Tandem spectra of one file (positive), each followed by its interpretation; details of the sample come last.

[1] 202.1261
202.1261, 999 <C10H20NOS+ (precursor)> / 138.1278, 411 <C9H16N+ loss of CH4OS> / 93.0699, 173 <C7H9+> /
65.0058, 91 / 121.1013, 86 <C9H13+ loss of CH7NOS> / 96.0807, 58 <C6H10N+> /
82.0653, 57 <C5H8N+> / 95.0854, 51 <C7H11+> / 79.0544, 48 <C6H7+> /
81.0700, 47 <C6H9+> / 58.0654, 25 / 55.0547, 11 /
67.0544, 10 / 69.0701, 10
Interpretation: [M+H]+ of 9-methanesulfinylnonanenitrile (C10H19NOS); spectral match. CS(=O)CCCCCCCCC#N No standard was run, so an isomer is possible. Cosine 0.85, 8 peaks. RT 1.2 min. Energy setting: 30.

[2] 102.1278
102.1278, 999 <C6H16N+ (precursor)> / 74.0965, 184 <C4H12N+ loss of C2H4> / 58.0655, 80 <C3H8N+ loss of C3H8> /
72.0809, 31 <C4H10N+ loss of C2H6> / 56.0499, 16 / 74.0235, 5
Interpretation: Likely formula C6H15N ([M+H]+, ion C6H16N+). RT 1.2 min. Energy setting: 30.
Chance of each structure for C6H15N [M+H]+: Triethylamine, CCN(CC)CC (45%) | other (55%)

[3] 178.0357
114.0373, 999 <C5H8NS+ loss of CH4OS> / 119.0527, 148 <C5H11OS+ loss of CHNS> / 71.9904, 140 <C2H2NS+> /
55.0546, 139 <C4H7+> / 178.0355, 36 <C6H12NOS2+ (precursor)> / 118.0686, 16 <C5H12NS+ loss of COS> /
98.0602, 14 / 89.0422, 13
Interpretation: [M+H]+, C6H11NOS2, CS(=O)CCCCN=C=S, sulforaphane [level 2] Stereochemistry is not determined. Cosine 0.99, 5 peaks. RT 1.2 min. Energy setting: 30.

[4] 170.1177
125.0963, 999 <C8H13O+ loss of CH3NO> / 97.1013, 915 <C7H13+ loss of C2H3NO2> / 107.0857, 896 <C8H11+ loss of CH5NO2> /
170.1177, 846 <C9H16NO2+ (precursor)> / 83.0857, 561 <C6H11+ loss of C3H5NO2> / 142.1229, 458 <C8H16NO+ loss of CO> /
135.0805, 398 <C9H11O+ loss of H2O + NH3> / 124.1122, 367 <C8H14N+ loss of CH2O2> / 79.0543, 301 <C6H7+ loss of C3H9NO2> /
55.0546, 293 <C4H7+> / 153.0913, 240 <C9H13O2+ loss of NH3> / 67.0544, 200 <C5H7+> /
93.0700, 191 <C7H9+ loss of C2H7NO2> / 104.0472, 146
Interpretation: Composition C9H16NO2+; not identified further. RT 1.2 min. Energy setting: 30.

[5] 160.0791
96.0809, 999 <C6H10N+ loss of CH4OS> / 160.0791, 743 <C7H14NOS+ (precursor)> / 69.0701, 355 <C5H9+ loss of C2H5NOS> /
67.0544, 303 <C5H7+ loss of C2H7NOS> / 65.0058, 241 <CH5OS+ loss of C6H9N> / 95.0494, 155 <C6H7O+ loss of CH7NS> /
61.0109, 155 <C2H5S+ loss of C5H9NO> / 115.0578, 149 <C6H11S+ loss of CH3NO> / 79.0545, 128 <C6H7+ loss of CH7NOS> /
55.0546, 69 <C4H7+> / 70.0653, 55 <C4H8N+ loss of C3H6OS> / 112.0757, 38 /
142.9962, 37 / 74.9900, 36
Interpretation: Composition C7H14NOS+; not identified further. RT 1.2 min. Energy setting: 30.

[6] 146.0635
146.0634, 999 <C6H12NOS+ (precursor)> / 55.0546, 941 <C4H7+ loss of C2H5NOS> / 61.0109, 877 <C2H5S+ loss of C4H7NO> /
87.0263, 629 <C4H7S+ loss of C2H5NO> / 101.0420, 618 <C5H9S+ loss of CH3NO> / 82.0652, 526 <C5H8N+ loss of CH4OS> /
98.0600, 431 <C5H8NO+ loss of CH4S> / 65.0058, 212 <CH5OS+ loss of C5H7N> / 75.0264, 142 <C3H7S+ loss of C3H5NO>
Interpretation: Composition C6H12NOS+; not identified further. Class: Sulfoxides. RT 1.2 min. Energy setting: 30.

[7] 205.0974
160.0757, 999 <C10H10NO+ loss of CH3NO> / 205.0973, 33 <C11H13N2O2+ (precursor)> / 188.0709, 20 /
132.0807, 11
Interpretation: Composition C11H13N2O2+; not identified further. RT 1.3 min. Energy setting: 30.

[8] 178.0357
114.0373, 999 <C5H8NS+ loss of CH4OS> / 119.0527, 142 <C5H11OS+ loss of CHNS> / 55.0546, 138 <C4H7+> /
71.9904, 128 <C2H2NS+> / 178.0358, 38 <C6H12NOS2+ (precursor)> / 118.0687, 18 <C5H12NS+ loss of COS> /
98.0603, 14 / 89.0422, 11
Interpretation: Neutral formula C6H11NOS2 ([M+H]+); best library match sulforaphane, SMILES CS(=O)CCCCN=C=S. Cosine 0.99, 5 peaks. RT 1.3 min. Energy setting: 30.

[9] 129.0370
61.0110, 999 <C2H5S+ loss of C4H4O> / 81.0335, 91 <C5H5O+ loss of CH4S> / 101.0420, 68 <C5H9S+ loss of CO> /
87.0266, 67 <C4H7S+ loss of C2H2O> / 55.0546, 59 <C4H7+ loss of C2H2OS> / 129.0368, 57 <C6H9OS+ (precursor)> /
53.0391, 51 <C4H5+ loss of C2H4OS> / 58.9953, 11 / 63.9368, 10
Interpretation: Composition C6H9OS+; not identified further. RT 1.3 min. Energy setting: 30.

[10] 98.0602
98.0602, 999 <C5H8NO+ (precursor)> / 70.0653, 284 <C4H8N+ loss of CO> / 55.0546, 202 <C4H7+ loss of HNCO> /
81.0336, 76 <C5H5O+ loss of NH3> / 55.0183, 68 <C3H3O+ loss of C2H5N> / 53.0390, 65 <C4H5+ loss of CH3NO> /
80.0494, 13 <C5H6N+ loss of H2O>
Interpretation: Composition C5H8NO+; not identified further. May be an in-source fragment. RT 1.3 min. Energy setting: 30.

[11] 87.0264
87.0264, 999 <C4H7S+ (precursor)> / 72.0030, 937 / 58.9953, 604 <C2H3S+ loss of C2H4> /
53.0390, 327 <C4H5+ loss of H2S> / 85.0107, 253 / 70.9951, 160 <C3H3S+ loss of CH4> /
59.9667, 116 / 61.0109, 20 / 70.0651, 16 /
74.9980, 16 / 69.9733, 14
Interpretation: Composition C4H7S+; not identified further. May be an in-source fragment. RT 1.3 min. Energy setting: 30.

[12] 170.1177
97.1013, 999 <C7H13+ loss of C2H3NO2> / 125.0962, 981 <C8H13O+ loss of CH3NO> / 170.1180, 973 <C9H16NO2+ (precursor)> /
107.0856, 869 <C8H11+ loss of CH5NO2> / 83.0856, 610 <C6H11+ loss of C3H5NO2> / 135.0805, 456 <C9H11O+ loss of H2O + NH3> /
124.1122, 449 <C8H14N+ loss of CH2O2> / 142.1228, 413 <C8H16NO+ loss of CO> / 55.0546, 314 <C4H7+> /
79.0543, 293 <C6H7+ loss of C3H9NO2> / 67.0544, 250 <C5H7+> / 153.0912, 242 <C9H13O2+ loss of NH3> /
93.0700, 186 <C7H9+ loss of C2H7NO2> / 86.0602, 138 <C4H8NO+ loss of C5H8O>
Interpretation: Composition C9H16NO2+; not identified further. RT 1.3 min. Energy setting: 30.

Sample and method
Organism: Arabidopsis thaliana
Mass spectrometer: Thermo Q Exactive HF hybrid Orbitrap
Material: plant tissue
Method: HILIC amide, positive mode
Study: Arabidopsis Nit1 knockout metabolomics
